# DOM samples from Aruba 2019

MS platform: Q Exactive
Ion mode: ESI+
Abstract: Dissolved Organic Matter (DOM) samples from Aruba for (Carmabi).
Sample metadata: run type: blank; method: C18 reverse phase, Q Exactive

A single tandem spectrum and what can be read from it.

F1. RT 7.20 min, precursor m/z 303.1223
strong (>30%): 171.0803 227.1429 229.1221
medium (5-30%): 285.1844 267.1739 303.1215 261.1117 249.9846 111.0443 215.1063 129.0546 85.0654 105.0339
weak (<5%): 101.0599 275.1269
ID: Composition C17H19O5+; not identified further. Estimated probability 0.98.
Peak assignments: 85.0654 C5H9O+; 101.0599 C5H9O2+; 105.0339 C7H5O+; 111.0443 C6H7O2+; 129.0546 C6H9O3+; 171.0803 C12H11O+; 215.1063 C14H15O2+; 229.1221 C15H17O2+; 261.1117 C15H17O4+; 303.1215 precursor
